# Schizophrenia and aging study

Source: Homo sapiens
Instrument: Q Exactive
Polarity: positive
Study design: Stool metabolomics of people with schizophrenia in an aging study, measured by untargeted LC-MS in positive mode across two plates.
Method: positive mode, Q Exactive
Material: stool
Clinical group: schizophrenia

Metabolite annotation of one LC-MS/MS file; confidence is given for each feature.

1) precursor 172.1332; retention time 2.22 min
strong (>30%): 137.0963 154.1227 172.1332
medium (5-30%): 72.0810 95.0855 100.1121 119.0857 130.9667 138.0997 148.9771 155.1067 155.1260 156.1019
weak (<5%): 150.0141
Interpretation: [M+H]+ of C9H17NO2. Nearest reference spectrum gabapentin, OC(=O)CC1(CN)CCCCC1; the fit is partial, so an isomer is as likely. Class: Organic acids and derivatives / Carboxylic acids and derivatives.
Peaks:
  95.0855 C7H11+
  119.0857 C9H11+
  137.0963 C9H13O+
  154.1227 C9H16NO+
  155.1067 C9H15O2+
  172.1332 C9H18NO2+ precursor

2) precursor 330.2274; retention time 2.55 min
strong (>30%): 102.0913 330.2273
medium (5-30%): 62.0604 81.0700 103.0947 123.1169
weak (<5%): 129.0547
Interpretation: Ion C17H32NO5+, likely [M+H]+ of C17H31NO5; structure open. Likely class: Fatty Acyls. Estimated probability 0.90.
Structure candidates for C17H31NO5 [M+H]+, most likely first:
  CCOC(=O)CCC(=O)OC1CC(C)(C)N(CCO)C(C)(C)C1 (in silico) (0.20)
  CCOC(=O)CCC(=O)OC(C)N1C(C)(C)CC(O)CC1(C)C (0.03)
  other (0.77)
Peaks:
  62.0604 C2H8NO+
  81.0700 C6H9+
  102.0913 C5H12NO+
  123.1169 C9H15+
  129.0547 C6H9O3+
  330.2273 C17H32NO5+ precursor

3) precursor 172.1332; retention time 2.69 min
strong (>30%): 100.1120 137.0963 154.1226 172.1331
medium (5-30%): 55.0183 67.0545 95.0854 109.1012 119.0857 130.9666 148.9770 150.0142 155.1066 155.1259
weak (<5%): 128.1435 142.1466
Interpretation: Formula C9H17NO2, ion [M+H]+. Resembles gabapentin (NCC1(CC(=O)O)CCCCC1) but not peak for peak; possibly an isomer. Compound class: Organic acids and derivatives / Carboxylic acids and derivatives.
Peaks:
  55.0183 C3H3O+
  67.0545 C5H7+
  95.0854 C7H11+
  109.1012 C8H13+
  119.0857 C9H11+
  137.0963 C9H13O+
  154.1226 C9H16NO+
  155.1066 C9H15O2+
  172.1331 C9H18NO2+ precursor

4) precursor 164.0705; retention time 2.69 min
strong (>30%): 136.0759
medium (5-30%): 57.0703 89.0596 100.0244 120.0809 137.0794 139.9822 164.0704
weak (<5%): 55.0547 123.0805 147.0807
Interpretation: Composition C9H10NO2+; not identified further. Estimated probability 1.00.
Structure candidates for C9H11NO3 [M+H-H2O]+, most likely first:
  Tyrosine, NC(Cc1ccc(O)cc1)C(=O)O (0.15)
  other (0.85)
Peaks:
  55.0547 C4H7+
  120.0809 C8H10N+
  136.0759 C8H10NO+
  164.0704 C9H10NO2+ precursor

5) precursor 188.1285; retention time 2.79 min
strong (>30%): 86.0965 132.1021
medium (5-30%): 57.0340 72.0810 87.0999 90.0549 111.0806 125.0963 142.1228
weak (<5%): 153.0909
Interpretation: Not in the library, but it fragments like C4:0 N-Acyl Leucine (CCCC(=O)NC(CC(C)C)C(=O)O) offset by -14.0157 = -CH2. Formula C9H17NO3, [M+H]+. The formula is firmer than the structure.
Peaks:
  57.0340 C3H5O+
  72.0810 C4H10N+
  86.0965 C5H12N+
  132.1021 C6H14NO2+
  142.1228 C8H16NO+
  153.0909 C9H13O2+

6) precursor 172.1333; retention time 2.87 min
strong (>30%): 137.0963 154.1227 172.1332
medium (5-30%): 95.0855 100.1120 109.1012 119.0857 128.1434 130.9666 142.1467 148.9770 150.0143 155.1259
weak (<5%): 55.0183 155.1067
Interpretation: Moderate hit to gabapentin, NCC1(CC(=O)O)CCCCC1; C9H17NO2 as [M+H]+. The formula is firmer than the structure. Class: Carboxylic acids and derivatives.
Peaks:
  55.0183 C3H3O+
  95.0855 C7H11+
  109.1012 C8H13+
  119.0857 C9H11+
  137.0963 C9H13O+
  154.1227 C9H16NO+
  155.1067 C9H15O2+
  172.1332 C9H18NO2+ precursor

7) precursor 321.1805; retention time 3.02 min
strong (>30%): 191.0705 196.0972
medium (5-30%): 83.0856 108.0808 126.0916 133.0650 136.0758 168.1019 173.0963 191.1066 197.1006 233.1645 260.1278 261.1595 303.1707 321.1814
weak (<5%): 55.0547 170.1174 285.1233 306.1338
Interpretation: Best ion formula, uncertain: C17H25N2O4+. Estimated probability 0.81.
Peaks:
  55.0547 C4H7+
  83.0856 C6H11+
  108.0808 C7H10N+
  126.0916 C7H12NO+
  133.0650 C9H9O+
  136.0758 C8H10NO+
  168.1019 C9H14NO2+
  170.1174 C9H16NO2+
  173.0963 C12H13O+
  191.0705 C11H11O3+
  191.1066 C12H15O2+
  196.0972 C10H14NO3+
  233.1645 C14H21N2O+
  260.1278 C15H18NO3+
  261.1595 C15H21N2O2+
  303.1707 C17H23N2O3+
  321.1814 C17H25N2O4+ precursor

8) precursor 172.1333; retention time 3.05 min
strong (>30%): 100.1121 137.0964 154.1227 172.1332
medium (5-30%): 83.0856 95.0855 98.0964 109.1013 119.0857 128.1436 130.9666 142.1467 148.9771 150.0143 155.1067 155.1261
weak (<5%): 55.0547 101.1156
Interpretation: C9H17NO2, [M+H]+: gabapentin or an isomer (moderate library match). NCC1(CC(=O)O)CCCCC1. Class: Carboxylic acids and derivatives.
Peaks:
  95.0855 C7H11+
  109.1013 C8H13+
  119.0857 C9H11+
  137.0964 C9H13O+
  154.1227 C9H16NO+
  155.1067 C9H15O2+
  172.1332 C9H18NO2+ precursor
